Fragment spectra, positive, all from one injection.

{"title": 1, "pepmass": 400.3398, "precursor_charge": "1+", "data": [[400.3388,100.0,"precursor"],[144.1013,28.2,"C7H14NO2+"],[341.2661,22.2,"C20H37O4+ (loss of C3H9N)"],[239.2355,11.0,"C16H31O+"],[342.2677,6.0],[240.2390,4.5],[283.2561,3.9],[257.2483,2.3,"C16H33O2+"],[109.1005,2.3,"C8H13+"],[145.1045,2.0],[95.0886,1.9],[95.0766,1.9],[398.2969,1.6],[239.1798,1.6],[150.1331,1.6],[331.2284,1.3],[137.1309,1.2],[144.0463,1.2],[162.1126,1.1,"C7H16NO3+"],[240.1748,1.1],[254.1976,1.1],[175.1118,1.0]]}
ID: Ion formula C23H46NO4+; adduct and structure open. Likely class: Fatty Acyls. tR 5.9 min.

{"title": 2, "pepmass": 567.3156, "precursor_charge": "1+", "data": [[355.2606,100.0,"C24H35O2+"],[356.2643,26.1],[255.2094,21.7,"C19H27+"],[254.2006,17.6,"C19H26+•"],[213.1624,14.4,"C16H21+"],[337.2481,12.7],[373.2797,7.1],[355.1877,6.0],[256.2083,5.2],[247.1714,4.9],[101.0586,4.8,"C5H9O2+"],[357.2705,4.6],[147.1154,4.2,"C11H15+"],[227.1774,4.1,"C17H23+"],[201.1635,4.0],[161.1340,3.7],[144.1003,3.4],[173.1307,3.3],[338.2527,3.2],[373.2336,3.1],[159.1078,3.1],[245.1474,3.1]]}
ID: Ion formula C30H47O10+; adduct and structure open. Likely class: Steroids and steroid derivatives. tR 4.8 min.

{"title": 3, "pepmass": 583.3101, "precursor_charge": "1+", "data": [[253.1939,100.0,"C19H25+"],[371.2543,61.5],[255.2099,61.4,"C19H27+"],[254.1987,31.0],[353.2541,24.8,"C17H37O7+"],[372.2608,18.8],[256.2172,15.3,"C19H28+•"],[161.1349,13.4],[372.2242,12.2],[255.1660,10.4],[293.2169,10.3],[148.0042,10.2],[354.2441,10.2],[271.1917,9.1,"C15H27O4+"],[311.2361,8.7,"C22H31O+"],[558.0145,8.3],[185.1322,7.1,"C14H17+"],[126.0235,7.0],[147.1194,6.8],[536.2288,6.1],[201.1656,6.0],[518.1917,5.9]]}
ID: Ion formula C30H47O11+; adduct and structure open. Likely class: Steroids and steroid derivatives. tR 4.4 min.

{"title": 4, "pepmass": 548.2932, "precursor_charge": "1+", "data": [[184.0725,100.0],[461.2621,72.5],[487.2780,60.3,"C23H45NaO7P+ (loss of CH3NO2)"],[341.3055,59.8,"C21H41O3+"],[207.9982,37.5,"C3H8NNaO6P+"],[104.1045,25.8],[195.0038,21.3],[146.9811,17.1,"C2H5NaO4P+"],[488.2797,16.5],[342.3027,16.3],[443.2470,15.7],[462.2656,12.6],[125.0026,11.1],[548.2950,10.2,"precursor"],[120.9671,8.9],[532.3843,7.1],[546.3364,7.0],[189.9889,6.4,"C5H5NO5P+"],[258.1036,5.6],[444.2507,5.6],[462.2198,5.6,"C19H38NNaO8P+ (loss of C5H10O)"],[381.2947,5.2,"C21H42NaO4+"]]}
ID: Ion formula C24H48NNaO9P+; adduct and structure open. Likely class: Glycerophospholipids. tR 6.5 min.

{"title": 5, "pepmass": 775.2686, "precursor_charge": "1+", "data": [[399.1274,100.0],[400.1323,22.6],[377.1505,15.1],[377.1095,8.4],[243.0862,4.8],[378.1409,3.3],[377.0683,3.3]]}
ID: Ion formula C34H40N8NaO12+; adduct and structure open. Likely class: Pteridines and derivatives. tR 2.8 min.

{"title": 6, "pepmass": 716.5583, "precursor_charge": "1+", "data": [[264.2675,100.0,"C18H34N+"],[184.0732,62.9,"C5H15NO4P+"],[252.2666,20.9,"C17H34N+"],[265.2744,16.4],[282.2783,11.6,"C18H36NO+"],[266.2812,10.4],[518.5051,8.5],[518.4386,6.7],[265.2342,6.6],[519.5071,6.5],[713.4421,5.9],[537.4890,5.8,"C34H65O4+"],[244.9780,5.4],[518.3890,5.2],[578.5410,4.9],[506.4936,4.9,"C33H64NO2+"],[714.4947,4.9],[158.9668,4.7],[290.2267,4.7],[283.2940,4.6],[227.2387,4.5],[699.5297,4.4,"C40H76O7P+ (loss of NH3)"]]}
ID: Level 3: PC O-32:2 | C40H78NO7P | [M+H]+. tR 8.5 min.

{"title": 7, "pepmass": 508.2219, "precursor_charge": "1+", "data": [[239.1175,100.0,"C15H15N2O+"],[257.1271,51.7,"C15H17N2O2+"],[117.0684,27.7],[105.0331,23.8,"C7H5O+"],[240.1211,15.9],[224.1059,13.5,"C15H14NO+"],[106.0299,10.8],[258.1313,9.7],[238.1217,8.6,"C16H16NO+"],[123.0537,6.9],[225.1056,5.9],[118.0717,3.1]]}
ID: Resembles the [M+H]+ spectrum of Asperphenamate (O=C(NC(COC(=O)C(Cc1ccccc1)NC(=O)c1ccccc1)Cc1ccccc1)c1ccccc1, m/z 507.2278); the precursor differs by +N -CH. Likely C31H29N3O4, observed as [M+H]+. Treat the relationship as a lead only. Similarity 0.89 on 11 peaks. tR 5.3 min.

{"title": 8, "pepmass": 527.2836, "precursor_charge": "1+", "data": [[333.2418,100.0,"C21H33O3+"],[208.0636,31.5],[126.0221,28.2],[297.2199,26.3,"C21H29O+"],[334.2438,26.2],[315.2273,22.3],[351.2225,18.1],[331.2312,17.4],[295.2101,14.3,"C14H31O6+"],[255.2047,13.3],[141.0196,13.2],[279.2113,13.1,"C21H27+"],[149.1319,12.0,"C11H17+"],[171.1173,11.9,"C13H15+"],[273.2216,11.6,"C19H29O+"],[313.2146,11.5,"C21H29O2+"],[209.1282,11.5],[253.1660,10.6,"C11H25O6+"],[295.1716,10.1],[335.2491,9.5],[185.1270,9.0],[189.1251,8.9]]}
ID: Ion formula C27H43O10+; adduct and structure open. tR 4.0 min.
Structure candidates for C27H42O10 [M+H]+, most likely first: CC12CC(=O)C3C(CCC4CC(OC5OC(C(=O)O)C(O)C(O)C5O)CCC43C)C1CCC2C(O)CO: 0.15; other: 0.85

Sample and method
Source given for the study: animalia
Instrument: maXis
Preparation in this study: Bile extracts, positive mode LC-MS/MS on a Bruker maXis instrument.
Material: bile
Method: positive mode LC-MS/MS, maXis
Study: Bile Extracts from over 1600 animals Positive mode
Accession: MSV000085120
